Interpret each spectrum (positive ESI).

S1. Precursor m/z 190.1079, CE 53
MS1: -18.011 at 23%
190.1080 8 C8H16NO4+ precursor
174.0767 8 C7H12NO4+ (loss of CH4)
173.0912 7
172.0973 23 C8H14NO3+ (loss of H2O)
154.0866 18 C8H12NO2+ (loss of 2 H2O)
149.1078 9
136.0759 13 C8H10NO+ (loss of 3 H2O)
128.0709 100 C6H10NO2+ (loss of C2H6O2)
116.0708 10 C5H10NO2+ (loss of C3H6O2)
114.0915 13 C6H12NO+ (loss of C2H4O3)
112.0759 18 C6H10NO+ (loss of C2H6O3)
108.0809 8 C7H10N+ (loss of CH6O4)
94.0654 11 C6H8N+ (loss of C2H8O4)
93.0575 10 C6H7N+•
84.0809 28 C5H10N+
82.0653 26 C5H8N+
80.0496 8 C5H6N+
70.0653 7 C4H8N+
Call: Ion formula C8H16NO4+; adduct and structure open. Retention 1087 s.

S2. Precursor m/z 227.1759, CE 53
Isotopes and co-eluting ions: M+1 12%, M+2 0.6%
227.1758 49 C12H23N2O2+ precursor
209.1654 20 C12H21N2O+ (loss of H2O)
101.1155 6
100.1122 100 C6H14N+
83.0857 6 C6H11+
70.0653 5 C4H8N+
Call: Ion formula C12H23N2O2+; adduct and structure open. Retention 1087 s.

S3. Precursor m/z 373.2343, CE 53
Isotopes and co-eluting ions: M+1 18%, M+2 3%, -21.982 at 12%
373.2386 23
356.2295 12
355.2242 59 C18H31N2O5+ (loss of H2O)
338.2155 11
337.2129 50 C18H29N2O4+ (loss of 2 H2O)
243.1142 8
228.1599 31 C12H22NO3+
227.1760 10 C12H23N2O2+
211.1529 12
210.1495 100 C12H20NO2+
182.1545 43 C11H20NO+
140.0710 9 C7H10NO2+
130.0865 10 C6H12NO2+
128.0708 21 C6H10NO2+
111.0443 20 C6H7O2+
100.1123 36 C6H14N+
84.0810 47 C5H10N+
70.0654 25 C4H8N+
Call: Likely formula C18H32N2O6 ([M+H]+, ion C18H33N2O6+). Retention 1088 s.
Ranked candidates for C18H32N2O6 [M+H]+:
- O=C(O)CCCCC(=O)NCCCCCCNC(=O)CCCCC(=O)O, p=0.26
- none of these, p=0.74

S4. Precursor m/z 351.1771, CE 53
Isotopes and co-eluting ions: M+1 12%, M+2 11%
351.1759 75 C14H27N2O8+ precursor
334.1708 5
333.1659 27 C14H25N2O7+ (loss of H2O)
249.1237 11 C13H17N2O3+
222.0963 5
130.0865 27 C6H12NO2+
100.1124 5 C6H14N+
85.0842 7
84.0809 100 C5H10N+
82.0652 4 C5H8N+
81.0337 4 C5H5O+
80.0496 5 C5H6N+
70.0653 19 C4H8N+
67.0545 7 C5H7+
56.0498 6 C3H6N+
Call: Likely formula C14H26N2O8 ([M+H]+, ion C14H27N2O8+). Retention 1088 s.

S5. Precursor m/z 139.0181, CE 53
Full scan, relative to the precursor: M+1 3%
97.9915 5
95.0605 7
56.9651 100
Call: Unassigned. Retention 1090 s.

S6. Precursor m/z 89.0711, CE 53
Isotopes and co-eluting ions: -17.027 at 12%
89.0711 15 C3H9N2O+ precursor
73.0648 5
72.0810 52
72.0446 100 C3H6NO+ (loss of NH3)
70.0653 19
60.0810 7
60.0447 19 C2H6NO+ (loss of CH3N)
Call: Likely formula C3H8N2O ([M+H]+, ion C3H9N2O+). Retention 1090 s.
Ranked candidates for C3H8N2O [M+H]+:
- beta-alaninamide, NCCC(N)=O, p=0.19
- none of these, p=0.81

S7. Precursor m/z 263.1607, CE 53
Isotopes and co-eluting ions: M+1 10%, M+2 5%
263.1606 29 C11H23N2O5+ precursor
245.1501 12 C11H21N2O4+ (loss of H2O)
227.1393 5 C11H19N2O3+ (loss of 2 H2O)
189.1239 35 C8H17N2O3+ (loss of C3H6O2)
147.1131 27 C6H15N2O2+
130.0866 40 C6H12NO2+
128.0709 8 C6H10NO2+
99.0442 5 C5H7O2+
85.0842 5
84.0809 100 C5H10N+
70.0653 7 C4H8N+
67.0545 5 C5H7+
56.0498 5 C3H6N+
Call: Likely formula C11H22N2O5 ([M+H]+, ion C11H23N2O5+). Class: Carboxylic acids and derivatives. Retention 1091 s.

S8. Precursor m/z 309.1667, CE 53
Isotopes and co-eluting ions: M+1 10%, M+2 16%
309.1710 14
291.1555 18 C12H23N2O6+ (loss of H2O)
273.1451 6 C12H21N2O5+ (loss of 2 H2O)
225.1242 9 C11H17N2O3+ (loss of CH8O4)
213.1236 6 C10H17N2O3+ (loss of C2H8O4)
210.1128 4 C11H16NO3+ (loss of CH9NO4)
188.0727 6
181.1342 4 C10H17N2O+
144.9936 9
130.0866 31 C6H12NO2+
128.0710 11 C6H10NO2+
85.0843 4
84.0810 100 C5H10N+
82.0653 7 C5H8N+
81.0336 5 C5H5O+
80.0497 5 C5H6N+
70.0653 23 C4H8N+
67.0545 5 C5H7+
Call: Likely formula C12H24N2O7 ([M+H]+, ion C12H25N2O7+). Retention 1092 s.
Ranked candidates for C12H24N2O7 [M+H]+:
- fructosyl-lysine, NC(CCCCNCC(=O)C(O)C(O)C(O)CO)C(=O)O, p=0.28
- NCCCCC(NCC1(O)OC(CO)C(O)C1O)C(=O)O, p=0.07
- NC(CCCCNCC1(O)OCC(O)C(O)C1O)C(=O)O, p=0.05
- NCCCCC(NCC(=O)C(O)C(O)C(O)CO)C(=O)O, p=0.05
- NCCCCC(NCC1(O)OCC(O)C(O)C1O)C(=O)O, p=0.04
- none of these, p=0.51

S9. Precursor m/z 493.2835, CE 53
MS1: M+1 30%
493.2827 100 C28H37N4O4+ precursor
266.0894 5
265.0863 32 C17H13O3+
251.0701 9 C16H11O3+
229.2027 6 C11H25N4O+
155.1182 16 C8H15N2O+
120.0576 13 C8H8O+•
119.0495 13 C8H7O+
118.0419 7 C8H6O+•
117.0339 5 C8H5O+
112.1124 6 C7H14N+
100.0759 6 C5H10NO+
98.0966 9 C6H12N+
91.0544 32 C7H7+
89.0387 20 C7H5+
84.0810 34 C5H10N+
70.0654 9 C4H8N+
65.0388 9 C5H5+
Call: Likely formula C28H36N4O4 ([M+H]+, ion C28H37N4O4+). Retention 1092 s.
Ranked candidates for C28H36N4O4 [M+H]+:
- O=C1C2c3cc(ccc3OC2c2ccc(O)cc2)C2CC(O)=NCCCN1CCCCNCCCN2, p=0.10
- O=C1CC2NCCCNCCCCN(CCCN1)C(=O)C=Cc1ccc(O)c(c1)Oc1ccc2cc1, p=0.04
- none of these, p=0.86

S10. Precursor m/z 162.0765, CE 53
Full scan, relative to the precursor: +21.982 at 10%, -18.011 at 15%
162.0765 98 C6H12NO4+ precursor
144.0659 100 C6H10NO3+ (loss of H2O)
136.9500 44
127.0393 21 C6H7O3+ (loss of H2O + NH3)
126.0554 16 C6H8NO2+ (loss of 2 H2O)
115.0392 28 C5H7O3+ (loss of CH5NO)
105.0337 66
102.0552 24 C4H8NO2+ (loss of C2H4O2)
98.0601 22 C5H8NO+ (loss of CH2O2 + H2O)
97.0286 72 C5H5O2+ (loss of CH7NO2)
96.0445 90 C5H6NO+ (loss of CH6O3)
85.0285 34 C4H5O2+ (loss of C2H7NO2)
84.0810 17 C5H10N+ (loss of CH2O4)
84.0446 33 C4H6NO+ (loss of C2H6O3)
72.0446 33 C3H6NO+ (loss of C3H6O3)
70.0653 16 C4H8N+ (loss of C2H4O4)
69.0337 33 C4H5O+ (loss of C2H7NO3)
60.0447 27 C2H6NO+
Call: Precursor ion composition C6H12NO4+; no structure assigned. Retention 1094 s.

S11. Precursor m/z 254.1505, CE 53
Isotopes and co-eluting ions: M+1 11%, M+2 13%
254.1510 9 C12H20N3O3+ precursor
236.1397 6 C12H18N3O2+ (loss of H2O)
210.1129 6 C11H16NO3+ (loss of CH4N2)
191.1183 4 C11H15N2O+ (loss of CH5NO2)
130.0865 28 C6H12NO2+
126.0552 51 C6H8NO2+
108.0445 9 C6H6NO+
84.0809 100 C5H10N+
67.0544 5 C5H7+
Call: Likely formula C12H19N3O3 ([M+H]+, ion C12H20N3O3+). Class: Carboxylic acids and derivatives. Retention 1094 s.

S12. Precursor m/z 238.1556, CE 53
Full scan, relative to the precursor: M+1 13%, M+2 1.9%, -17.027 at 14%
238.1555 42 C12H20N3O2+ precursor
193.1340 9 C11H17N2O+ (loss of CH3NO)
163.0758 6 C10H11O2+ (loss of C2H9N3)
154.1232 4 C9H16NO+ (loss of C3H4N2O)
130.0866 27 C6H12NO2+
110.0796 4
110.0603 19 C6H8NO+
109.0763 61 C6H9N2+
105.0337 6 C7H5O+
92.0497 5 C6H6N+
85.0843 6
84.0810 100 C5H10N+
70.0653 10 C4H8N+
67.0545 7 C5H7+
65.0389 6 C5H5+
59.0495 4 C3H7O+
56.0498 5 C3H6N+
Call: Likely formula C12H19N3O2 ([M+H]+, ion C12H20N3O2+). Class: Carboxylic acids and derivatives. Retention 1098 s.
Ranked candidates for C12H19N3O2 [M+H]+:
- 2-amino-6-(pyridin-2-ylmethylamino)hexanoic acid, NC(CCCCNCc1ccccn1)C(=O)O, p=0.26
- none of these, p=0.74

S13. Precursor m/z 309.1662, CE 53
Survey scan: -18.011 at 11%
291.1561 19 C12H23N2O6+ (loss of H2O)
273.1454 7 C12H21N2O5+ (loss of 2 H2O)
225.1239 8 C11H17N2O3+ (loss of CH8O4)
213.1235 6 C10H17N2O3+ (loss of C2H8O4)
210.1134 4 C11H16NO3+ (loss of CH9NO4)
188.0725 5
144.9934 9
130.0866 31 C6H12NO2+
128.0709 9 C6H10NO2+
85.0844 5
84.0810 100 C5H10N+
82.0653 8 C5H8N+
81.0337 4 C5H5O+
80.0497 5 C5H6N+
70.0653 23 C4H8N+
70.0290 4 C3H4NO+
67.0544 7 C5H7+
56.0498 6 C3H6N+
Call: Likely formula C12H24N2O7 ([M+H]+, ion C12H25N2O7+). Retention 1098 s.
Ranked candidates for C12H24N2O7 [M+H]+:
- fructosyl-lysine, NC(CCCCNCC(=O)C(O)C(O)C(O)CO)C(=O)O, p=0.28
- NCCCCC(NCC1(O)OC(CO)C(O)C1O)C(=O)O, p=0.07
- NC(CCCCNCC1(O)OCC(O)C(O)C1O)C(=O)O, p=0.05
- NCCCCC(NCC(=O)C(O)C(O)C(O)CO)C(=O)O, p=0.05
- NCCCCC(NCC1(O)OCC(O)C(O)C1O)C(=O)O, p=0.04
- none of these, p=0.51

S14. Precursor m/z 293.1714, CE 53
293.1753 8
275.1620 6
165.1026 14 C9H13N2O+
130.0866 38 C6H12NO2+
84.0810 100 C5H10N+
70.0654 29 C4H8N+
67.0545 5 C5H7+
56.0498 5 C3H6N+
Call: Likely formula C12H24N2O6 ([M+H]+, ion C12H25N2O6+). Class: Carboxylic acids and derivatives. Retention 1098 s.

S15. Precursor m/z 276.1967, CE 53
276.1951 48 C17H26NO2+ precursor
258.1075 10
257.1251 34
235.1890 15
234.1856 88 C15H24NO+ (loss of C2H2O)
233.1905 10 C16H25O+ (loss of HNCO)
216.0988 18
186.0875 21
177.1281 10 C12H17O+ (loss of C5H9NO)
161.0966 25 C11H13O+
148.1122 23 C10H14N+
130.0865 27 C6H12NO2+
116.0707 11 C5H10NO2+
91.0543 10 C7H7+
84.0809 100 C5H10N+
74.0714 29
70.0653 69 C4H8N+
57.0702 16 C4H9+
Call: Ion formula C17H26NO2+; adduct and structure open. Retention 1098 s.

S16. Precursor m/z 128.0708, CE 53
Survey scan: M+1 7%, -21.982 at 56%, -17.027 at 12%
128.0709 54 C6H10NO2+ precursor
111.0555 5
100.0759 11 C5H10NO+ (loss of CO)
84.0810 4 C5H10N+ (loss of CO2)
83.0857 7
83.0686 7
83.0606 5
82.0653 100 C5H8N+ (loss of CH2O2)
70.0653 5 C4H8N+ (loss of C2H2O2)
62.9820 6
55.0545 22 C4H7+ (loss of C2H3NO2)
Call: Ion formula C6H10NO2+; adduct and structure open. Retention 1101 s.

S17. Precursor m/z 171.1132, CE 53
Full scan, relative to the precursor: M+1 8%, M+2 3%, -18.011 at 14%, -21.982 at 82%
171.1133 100 C8H15N2O2+ precursor
154.0867 20 C8H12NO2+ (loss of NH3)
148.9438 8
143.0707 11
130.9332 10
126.0916 11 C7H12NO+ (loss of CH3NO)
126.0552 8 C6H8NO2+ (loss of C2H7N)
125.1076 36 C7H13N2+ (loss of CH2O2)
114.0916 8 C6H12NO+ (loss of C2H3NO)
109.1014 9
108.0810 11 C7H10N+ (loss of CH5NO2)
96.0811 7 C6H10N+ (loss of C2H5NO2)
94.0654 10 C6H8N+ (loss of C2H7NO2)
89.0711 8 C3H9N2O+ (loss of C5H6O)
84.0810 10 C5H10N+ (loss of C3H5NO2)
82.0653 7 C5H8N+ (loss of C3H7NO2)
72.0447 10 C3H6NO+ (loss of C5H9NO)
67.0545 10 C5H7+
Call: Ion formula C8H15N2O2+; adduct and structure open. Retention 1101 s.

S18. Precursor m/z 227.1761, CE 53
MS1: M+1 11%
227.1759 58 C12H23N2O2+ precursor
209.1655 21 C12H21N2O+ (loss of H2O)
101.1155 6
100.1122 100 C6H14N+
83.0856 6 C6H11+
70.0653 4 C4H8N+
Call: Ion formula C12H23N2O2+; adduct and structure open. Retention 1102 s.

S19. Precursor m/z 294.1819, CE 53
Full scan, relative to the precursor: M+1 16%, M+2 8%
294.1821 34 C15H24N3O3+ precursor
275.1611 6
239.1398 4 C12H19N2O3+ (loss of C3H5N)
166.1233 5 C10H16NO+
165.1027 13 C9H13N2O+
130.0866 33 C6H12NO2+
128.0711 5 C6H10NO2+
116.0710 6 C5H10NO2+
85.0843 4
84.0810 100 C5H10N+
70.0653 26 C4H8N+
67.0545 6 C5H7+
56.0498 4 C3H6N+
Call: Ion formula C15H24N3O3+; adduct and structure open. Class: Carboxylic acids and derivatives. Retention 1102 s.

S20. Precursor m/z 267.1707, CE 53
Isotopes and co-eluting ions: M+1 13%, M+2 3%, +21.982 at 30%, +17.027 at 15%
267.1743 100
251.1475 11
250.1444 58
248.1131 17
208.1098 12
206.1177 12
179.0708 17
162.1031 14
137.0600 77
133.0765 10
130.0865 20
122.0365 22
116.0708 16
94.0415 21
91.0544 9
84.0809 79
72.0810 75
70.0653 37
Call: Unknown. Retention 1102 s.

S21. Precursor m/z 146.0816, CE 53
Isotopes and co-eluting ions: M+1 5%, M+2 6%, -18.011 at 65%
146.0816 65 C6H12NO3+ precursor
130.0866 61
129.0549 43 C6H9O3+ (loss of NH3)
128.0709 77 C6H10NO2+ (loss of H2O)
123.9646 40
121.9664 59
111.0443 60 C6H7O2+ (loss of H2O + NH3)
110.0603 55 C6H8NO+ (loss of 2 H2O)
100.0759 29 C5H10NO+ (loss of CH2O2)
84.0810 100 C5H10N+ (loss of CH2O3)
84.0446 40 C4H6NO+ (loss of C2H6O2)
83.0493 55 C5H7O+ (loss of CH5NO2)
82.0653 41 C5H8N+ (loss of CH2O2 + H2O)
81.0337 88 C5H5O+ (loss of CH7NO2)
72.0810 58 C4H10N+ (loss of C2H2O3)
70.0653 45 C4H8N+ (loss of C2H4O3)
62.9293 46
58.0655 29 C3H8N+ (loss of C3H4O3)
Call: Ion formula probably C6H12NO3+. Retention 1104 s.

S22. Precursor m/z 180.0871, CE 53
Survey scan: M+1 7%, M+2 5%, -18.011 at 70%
180.0870 13 C6H14NO5+ precursor
163.1234 10
162.0765 100 C6H12NO4+ (loss of H2O)
144.0658 56 C6H10NO3+ (loss of 2 H2O)
137.1076 12
127.0393 9 C6H7O3+ (loss of 2 H2O + NH3)
116.0021 13
115.0391 8 C5H7O3+ (loss of CH7NO2)
97.9916 14
97.0286 15 C5H5O2+ (loss of CH9NO3)
96.0446 46 C5H6NO+ (loss of CH8O4)
85.0285 10 C4H5O2+ (loss of C2H9NO3)
84.0810 8 C5H10N+ (loss of CH4O5)
84.0446 11 C4H6NO+ (loss of C2H8O4)
72.0446 13 C3H6NO+
69.0337 9 C4H5O+
60.0447 9 C2H6NO+
56.9651 68
Call: Likely formula C6H13NO5 ([M+H]+, ion C6H14NO5+). Retention 1105 s.
Ranked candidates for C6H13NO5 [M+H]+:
- Glucosamine, NC1C(O)OC(CO)C(O)C1O, p=0.07
- 3-amino-3-deoxy-glucopyranose, NC1C(O)C(O)OC(CO)C1O, p=0.07
- 6-iminohexane-1,2,3,4,5-pentol, N=CC(O)C(O)C(O)C(O)CO, p=0.07
- 2-amino-3,4,5,6-tetrahydroxyhexanal, NC(C=O)C(O)C(O)C(O)CO, p=0.05
- none of these, p=0.74

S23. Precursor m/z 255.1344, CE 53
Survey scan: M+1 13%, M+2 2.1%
255.1343 76 C12H19N2O4+ precursor
210.1129 7 C11H16NO3+ (loss of CH3NO)
130.0866 28 C6H12NO2+
126.0553 53 C6H8NO2+
85.0843 5
84.0809 100 C5H10N+
67.0545 6 C5H7+
56.0498 4 C3H6N+
Call: Ion formula C12H19N2O4+; adduct and structure open. Class: Carboxylic acids and derivatives. Retention 1105 s.

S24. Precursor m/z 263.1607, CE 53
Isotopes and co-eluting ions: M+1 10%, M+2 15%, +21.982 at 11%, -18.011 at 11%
263.1600 17 C11H23N2O5+ precursor
245.1496 13 C11H21N2O4+ (loss of H2O)
227.1395 4 C11H19N2O3+ (loss of 2 H2O)
189.1239 26 C8H17N2O3+ (loss of C3H6O2)
154.0499 4
147.1131 22 C6H15N2O2+
136.0396 7 C7H6NO2+
130.0865 35 C6H12NO2+
130.0501 5 C5H8NO3+
128.0710 6 C6H10NO2+
84.0809 100 C5H10N+
84.0445 12 C4H6NO+
82.0650 5 C5H8N+
70.0653 16 C4H8N+
67.0544 5 C5H7+
56.0497 7 C3H6N+
Call: Likely formula C11H22N2O5 ([M+H]+, ion C11H23N2O5+). Class: Carboxylic acids and derivatives. Retention 1106 s.

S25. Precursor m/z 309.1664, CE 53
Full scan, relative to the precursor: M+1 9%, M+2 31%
309.1698 12 C12H25N2O7+ precursor
291.1557 19 C12H23N2O6+ (loss of H2O)
273.1449 8 C12H21N2O5+ (loss of 2 H2O)
225.1236 10 C11H17N2O3+ (loss of CH8O4)
213.1233 5 C10H17N2O3+ (loss of C2H8O4)
188.0724 5
162.0916 5 C10H12NO+
144.9933 9
130.0866 32 C6H12NO2+
128.0709 13 C6H10NO2+
85.0843 5
84.0809 100 C5H10N+
82.0654 6 C5H8N+
81.0337 5 C5H5O+
80.0497 5 C5H6N+
70.0653 24 C4H8N+
67.0546 6 C5H7+
56.0497 6 C3H6N+
Call: Likely formula C12H24N2O7 ([M+H]+, ion C12H25N2O7+). Retention 1106 s.
Ranked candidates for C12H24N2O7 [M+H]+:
- fructosyl-lysine, NC(CCCCNCC(=O)C(O)C(O)C(O)CO)C(=O)O, p=0.28
- NCCCCC(NCC1(O)OC(CO)C(O)C1O)C(=O)O, p=0.07
- NC(CCCCNCC1(O)OCC(O)C(O)C1O)C(=O)O, p=0.05
- NCCCCC(NCC(=O)C(O)C(O)C(O)CO)C(=O)O, p=0.05
- NCCCCC(NCC1(O)OCC(O)C(O)C1O)C(=O)O, p=0.04
- none of these, p=0.51

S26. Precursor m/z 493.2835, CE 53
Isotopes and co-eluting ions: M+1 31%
493.2831 100 C28H37N4O4+ precursor
266.0898 5
265.0863 31 C17H13O3+
251.0706 11 C16H11O3+
229.2022 5 C11H25N4O+
155.1181 19 C8H15N2O+
120.0574 12 C8H8O+•
119.0496 13 C8H7O+
118.0415 10 C8H6O+•
112.1125 8 C7H14N+
100.0756 7 C5H10NO+
98.0966 10 C6H12N+
92.0425 4
91.0543 32 C7H7+
89.0387 20 C7H5+
84.0809 31 C5H10N+
70.0652 10 C4H8N+
65.0388 9 C5H5+
Call: Likely formula C28H36N4O4 ([M+H]+, ion C28H37N4O4+). Retention 1107 s.
Ranked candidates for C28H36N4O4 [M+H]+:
- O=C1C2c3cc(ccc3OC2c2ccc(O)cc2)C2CC(O)=NCCCN1CCCCNCCCN2, p=0.10
- O=C1CC2NCCCNCCCCN(CCCN1)C(=O)C=Cc1ccc(O)c(c1)Oc1ccc2cc1, p=0.04
- none of these, p=0.86

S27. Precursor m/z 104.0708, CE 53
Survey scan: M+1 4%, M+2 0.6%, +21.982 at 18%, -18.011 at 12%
104.0708 100 C4H10NO2+ precursor
95.0493 4
87.0443 27 C4H7O2+ (loss of NH3)
86.0964 11
86.0602 73 C4H8NO+ (loss of H2O)
75.0440 6 C3H7O2+ (loss of CH3N)
74.0601 4 C3H8NO+ (loss of CH2O)
72.0808 12
69.0336 7 C4H5O+ (loss of H2O + NH3)
68.0497 12 C4H6N+ (loss of 2 H2O)
62.9293 7
60.9580 5
60.0811 12 C3H10N+ (loss of CO2)
60.0446 4 C2H6NO+ (loss of C2H4O)
58.0654 50 C3H8N+ (loss of CH2O2)
57.0338 21 C3H5O+ (loss of CH5NO)
Call: Likely formula C4H9NO2 ([M+H]+, ion C4H10NO2+). Retention 1108 s.

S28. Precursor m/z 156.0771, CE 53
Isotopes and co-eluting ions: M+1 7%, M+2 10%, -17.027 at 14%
156.0774 19 C6H10N3O2+ precursor
138.0553 27
125.0348 12
111.0745 5
110.0714 100 C5H8N3+ (loss of CH2O2)
100.0394 5
95.0605 8 C5H7N2+ (loss of CH3NO2)
93.0449 11 C5H5N2+ (loss of CH5NO2)
83.0605 19 C4H7N2+ (loss of C2H3NO2)
82.0653 5
82.0527 7
56.9651 5
56.0498 5 C3H6N+
Call: Tentative: histidine (C6H9N3O2, [M+H]+), NC(Cc1cnc[nH]1)C(=O)O, or a close isomer. (Organic acids and derivatives / Carboxylic acids and derivatives). Retention 1108 s.

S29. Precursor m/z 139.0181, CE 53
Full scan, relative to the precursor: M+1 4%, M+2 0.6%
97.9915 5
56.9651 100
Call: Unknown. Retention 1111 s.

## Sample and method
Organism listed for the study: Mus musculus
Acquired on: Thermo Q Exactive Orbitrap
Sample: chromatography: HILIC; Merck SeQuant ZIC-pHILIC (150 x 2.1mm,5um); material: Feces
Title: Human to mouse microbiota transfer model demonstrates disease-modifying effects of the short-chain fatty acid biotherapy modified microbiota
